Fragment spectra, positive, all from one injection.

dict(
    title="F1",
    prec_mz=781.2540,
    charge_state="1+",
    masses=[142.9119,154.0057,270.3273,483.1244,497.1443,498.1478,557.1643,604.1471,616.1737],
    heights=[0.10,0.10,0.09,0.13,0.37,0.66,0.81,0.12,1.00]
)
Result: Unassigned. RT 5.0 min. CE 50.

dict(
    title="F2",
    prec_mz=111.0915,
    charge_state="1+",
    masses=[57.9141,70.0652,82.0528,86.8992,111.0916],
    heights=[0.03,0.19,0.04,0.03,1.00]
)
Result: Composition C6H11N2+; not identified further. Estimated probability 0.99. RT 5.0 min. CE 50.
Peaks:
- 70.0652 = C4H8N+ (loss of C2H3N)
- 111.0916 = C6H11N2+ (precursor)

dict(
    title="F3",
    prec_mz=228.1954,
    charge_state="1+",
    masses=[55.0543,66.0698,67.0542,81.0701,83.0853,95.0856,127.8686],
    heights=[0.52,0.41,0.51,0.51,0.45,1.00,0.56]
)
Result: Composition C13H26NO2+; not identified further. Estimated probability 1.00. RT 5.0 min. CE 50.
Peaks:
- 55.0543 = C4H7+
- 67.0542 = C5H7+
- 81.0701 = C6H9+
- 83.0853 = C6H11+
- 95.0856 = C7H11+

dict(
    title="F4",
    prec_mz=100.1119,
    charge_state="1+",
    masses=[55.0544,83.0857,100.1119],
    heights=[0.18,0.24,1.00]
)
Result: Composition C6H14N+; not identified further. Estimated probability 1.00. RT 5.0 min. CE 50.
Peaks:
- 55.0544 = C4H7+ (loss of C2H7N)
- 83.0857 = C6H11+ (loss of NH3)
- 100.1119 = C6H14N+ (precursor)

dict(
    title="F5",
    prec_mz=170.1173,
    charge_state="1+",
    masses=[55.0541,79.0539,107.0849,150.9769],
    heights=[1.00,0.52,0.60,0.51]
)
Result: Composition C9H16NO2+; not identified further. Estimated probability 1.00. RT 5.0 min. CE 50.
Peaks:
- 55.0541 = C4H7+
- 79.0539 = C6H7+ (loss of C3H9NO2)
- 107.0849 = C8H11+ (loss of CH5NO2)

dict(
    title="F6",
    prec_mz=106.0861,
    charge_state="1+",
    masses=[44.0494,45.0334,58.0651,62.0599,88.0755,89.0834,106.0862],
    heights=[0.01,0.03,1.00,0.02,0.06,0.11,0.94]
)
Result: C4H12NO2+; most likely C4H11NO2 as [M+H]+. No structure assigned. Estimated probability 0.92. RT 5.0 min. CE 50.
Peaks:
- 58.0651 = C3H8N+ (loss of CH4O2)
- 88.0755 = C4H10NO+ (loss of H2O)
- 106.0862 = C4H12NO2+ (precursor)
Candidates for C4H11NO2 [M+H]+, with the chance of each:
- 2-hydroxy-N,N-dimethylethanamine oxide, C[N+](C)([O-])CCO: 49%
- not listed: 51%

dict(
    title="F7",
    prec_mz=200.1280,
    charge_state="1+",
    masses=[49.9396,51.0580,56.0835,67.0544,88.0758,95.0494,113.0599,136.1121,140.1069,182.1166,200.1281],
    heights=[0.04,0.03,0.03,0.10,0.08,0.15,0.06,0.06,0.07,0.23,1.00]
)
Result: C10H18NO3+; most likely C10H17NO3 as [M+H]+. No structure assigned. Estimated probability 0.96. RT 5.0 min. CE 50.
Peaks:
- 67.0544 = C5H7+
- 88.0758 = C4H10NO+
- 95.0494 = C6H7O+
- 113.0599 = C6H9O2+ (loss of C4H9NO)
- 136.1121 = C9H14N+ (loss of CH2O2 + H2O)
- 140.1069 = C8H14NO+ (loss of C2H4O2)
- 182.1166 = C10H16NO2+ (loss of H2O)
- 200.1281 = C10H18NO3+ (precursor)

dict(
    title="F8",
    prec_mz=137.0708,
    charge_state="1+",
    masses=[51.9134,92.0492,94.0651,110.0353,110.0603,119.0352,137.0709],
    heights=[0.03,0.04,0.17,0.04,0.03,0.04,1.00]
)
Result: Composition C7H9N2O+; not identified further. Estimated probability 1.00. RT 5.0 min. CE 50.
Peaks:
- 92.0492 = C6H6N+ (loss of CH3NO)
- 94.0651 = C6H8N+ (loss of HNCO)
- 110.0603 = C6H8NO+ (loss of HCN)
- 137.0709 = C7H9N2O+ (precursor)

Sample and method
Sample origin: Homo sapiens (uninfected)
Mass spectrometer: Thermo Orbitrap Exploris 240
Health: uninfected
Material: red blood cells
Time: 8 h
Treatment: vehicle (DMSO)
This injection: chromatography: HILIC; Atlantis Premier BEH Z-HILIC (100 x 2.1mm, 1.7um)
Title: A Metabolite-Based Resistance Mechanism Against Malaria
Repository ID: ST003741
